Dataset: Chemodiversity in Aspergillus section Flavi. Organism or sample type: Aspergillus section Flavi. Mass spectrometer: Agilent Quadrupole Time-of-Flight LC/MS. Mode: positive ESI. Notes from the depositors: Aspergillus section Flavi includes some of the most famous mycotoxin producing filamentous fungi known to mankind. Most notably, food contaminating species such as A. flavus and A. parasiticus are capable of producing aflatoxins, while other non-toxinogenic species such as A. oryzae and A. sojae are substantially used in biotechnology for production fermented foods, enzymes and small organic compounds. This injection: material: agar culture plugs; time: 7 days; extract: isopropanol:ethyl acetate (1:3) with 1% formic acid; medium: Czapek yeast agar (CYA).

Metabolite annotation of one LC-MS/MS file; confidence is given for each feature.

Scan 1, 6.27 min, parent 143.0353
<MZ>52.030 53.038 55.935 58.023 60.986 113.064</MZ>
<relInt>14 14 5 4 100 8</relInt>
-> Unknown.

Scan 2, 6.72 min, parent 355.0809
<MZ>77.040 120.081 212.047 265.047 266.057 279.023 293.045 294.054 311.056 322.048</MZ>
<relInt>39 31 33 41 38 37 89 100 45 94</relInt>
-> Unassigned.

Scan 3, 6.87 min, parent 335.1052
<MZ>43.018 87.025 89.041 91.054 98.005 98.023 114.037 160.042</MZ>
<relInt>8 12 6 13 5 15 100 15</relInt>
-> Formula C16H18N2O4S, ion [M+H]+. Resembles Penicillin G (CC1(C)SC2C(NC(=O)Cc3ccccc3)C(=O)N2C1C(=O)O) but not peak for peak; possibly an isomer.
Assigned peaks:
  43.018 C2H3O+
  91.054 C7H7+
  98.023 C4H4NO2+
  114.037 C5H8NS+
  160.042 C6H10NO2S+ (loss of C10H9NO2)

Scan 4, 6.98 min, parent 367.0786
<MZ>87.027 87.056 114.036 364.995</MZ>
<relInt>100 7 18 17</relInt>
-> No annotation.

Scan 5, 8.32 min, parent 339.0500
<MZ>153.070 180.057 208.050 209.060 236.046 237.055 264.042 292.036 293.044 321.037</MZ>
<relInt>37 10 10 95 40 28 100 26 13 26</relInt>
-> C18H11O7+; most likely C18H10O7 as [M+H]+. No structure assigned.
Assigned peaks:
  180.057 C13H8O+•
  209.060 C14H9O2+ (loss of C4H2O5)
  236.046 C15H8O3+•
  237.055 C15H9O3+ (loss of C3H2O4)
  293.044 C17H9O5+ (loss of CH2O2)

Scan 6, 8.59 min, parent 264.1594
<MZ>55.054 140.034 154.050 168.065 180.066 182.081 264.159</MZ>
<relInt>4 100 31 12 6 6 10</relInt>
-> C15H22NO3+; most likely C15H21NO3 as [M+H]+. No structure assigned.
Assigned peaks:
  55.054 C4H7+
  140.034 C6H6NO3+ (loss of C9H16)
  154.050 C7H8NO3+ (loss of C8H14)
  168.065 C8H10NO3+ (loss of C7H12)
  182.081 C9H12NO3+ (loss of C6H10)
  264.159 C15H22NO3+ precursor
Possible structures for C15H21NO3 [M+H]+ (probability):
  0.38 Pyridoxatin, C=CC1CC(C)CC(C)C1c1c(O)ccn(O)c1=O
  0.11 CC1CCC2C(C1)c1c(ccn(O)c1=O)OC2(C)C
  0.07 C=C(C)C1CCC(C)CC1c1c(O)ccn(O)c1=O
  0.05 CC1CC(C)C2c3c(ccn(O)c3=O)OC(C)C2C1 (in silico)
  0.39 none of these

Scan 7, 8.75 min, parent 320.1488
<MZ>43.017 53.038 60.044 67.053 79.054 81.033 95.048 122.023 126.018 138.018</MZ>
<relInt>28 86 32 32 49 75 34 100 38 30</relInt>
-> C17H22NO5+; most likely C17H21NO5 as [M+H]+. No structure assigned.
Assigned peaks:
  43.017 C2H3O+
  53.038 C4H5+
  60.044 C2H6NO+
  67.053 C5H7+
  79.054 C6H7+
  81.033 C5H5O+
  95.048 C6H7O+
  122.023 C6H4NO2+ (loss of C11H18O3)
  126.018 C5H4NO3+ (loss of C12H18O2)
  138.018 C6H4NO3+ (loss of C11H18O2)
Possible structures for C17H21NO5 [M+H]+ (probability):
  0.15 CCCCCC=CC=Cc1oc2c(c(=O)c1O)C(=O)NC2CO (in silico)
  0.85 none of these

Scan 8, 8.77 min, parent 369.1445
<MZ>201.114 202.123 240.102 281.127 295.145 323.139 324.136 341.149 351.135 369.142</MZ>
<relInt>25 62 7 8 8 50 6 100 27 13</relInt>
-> C20H21N2O5+; most likely C20H20N2O5 as [M+H]+. No structure assigned.
Assigned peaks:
  201.114 C13H15NO+•
  202.123 C13H16NO+ (loss of C7H5NO4)
  323.139 C19H19N2O3+ (loss of CH2O2)
  341.149 C19H21N2O4+ (loss of CO)
  369.142 C20H21N2O5+ precursor

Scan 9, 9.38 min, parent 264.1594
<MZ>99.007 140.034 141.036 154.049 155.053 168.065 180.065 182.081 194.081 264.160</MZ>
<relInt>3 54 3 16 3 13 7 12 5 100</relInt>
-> C15H22NO3+; most likely C15H21NO3 as [M+H]+. No structure assigned.
Assigned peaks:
  99.007 C4H3O3+ (loss of C11H19N)
  140.034 C6H6NO3+ (loss of C9H16)
  154.049 C7H8NO3+ (loss of C8H14)
  168.065 C8H10NO3+ (loss of C7H12)
  180.065 C9H10NO3+ (loss of C6H12)
  182.081 C9H12NO3+ (loss of C6H10)
  194.081 C10H12NO3+ (loss of C5H10)
  264.160 C15H22NO3+ precursor
Possible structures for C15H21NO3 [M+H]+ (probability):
  0.38 Pyridoxatin, C=CC1CC(C)CC(C)C1c1c(O)ccn(O)c1=O
  0.11 CC1CCC2C(C1)c1c(ccn(O)c1=O)OC2(C)C
  0.07 C=C(C)C1CCC(C)CC1c1c(O)ccn(O)c1=O
  0.05 CC1CC(C)C2c3c(ccn(O)c3=O)OC(C)C2C1 (in silico)
  0.39 none of these

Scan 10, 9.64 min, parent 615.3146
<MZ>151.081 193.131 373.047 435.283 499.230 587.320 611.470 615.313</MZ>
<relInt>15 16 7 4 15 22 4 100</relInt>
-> C33H44N4NaO6+; most likely C33H44N4O6 as [M+Na]+. No structure assigned. Likely class: Carboxylic acids and derivatives. This ion alone may not settle the call.
Assigned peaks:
  193.131 C9H18N2NaO+
  499.230 C27H32N4NaO4+ (loss of C6H12O2)
  587.320 C32H44N4NaO5+ (loss of CO)
  615.313 C33H44N4NaO6+ precursor

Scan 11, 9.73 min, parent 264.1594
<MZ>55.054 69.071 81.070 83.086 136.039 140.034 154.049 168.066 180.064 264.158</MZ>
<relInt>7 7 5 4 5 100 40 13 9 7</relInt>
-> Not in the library, but it fragments like 2-hydroxy-6,6a,8,10-tetramethyl-6,7,8,9,10,10a-hexahydroisochromeno[4,3-c]pyridin-1-one (CC1CC(C)C2c3c(ccn(O)c3=O)OC(C)C2(C)C1) offset by -14.0157 = -CH2. Ion C15H22NO3+, neutral C15H21NO3. Treat the relationship as a lead only.
Assigned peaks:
  136.039 C7H6NO2+ (loss of C8H16O)
  140.034 C6H6NO3+ (loss of C9H16)
  154.049 C7H8NO3+ (loss of C8H14)
  168.066 C8H10NO3+ (loss of C7H12)
  180.064 C9H10NO3+ (loss of C6H12)
  264.158 C15H22NO3+ precursor

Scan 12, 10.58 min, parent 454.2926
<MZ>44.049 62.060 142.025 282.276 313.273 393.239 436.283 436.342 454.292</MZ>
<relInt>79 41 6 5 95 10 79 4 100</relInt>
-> Lipid: LPE 16:0 (C21H44NO7P, [M+H]+).
Assigned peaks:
  44.049 C2H6N+
  62.060 C2H8NO+
  142.025 C2H9NO4P+
  313.273 C19H37O3+ (loss of C2H8NO4P)
  393.239 C19H38O6P+ (loss of C2H7NO)
  436.283 C21H43NO6P+ (loss of H2O)
  454.292 C21H45NO7P+ precursor
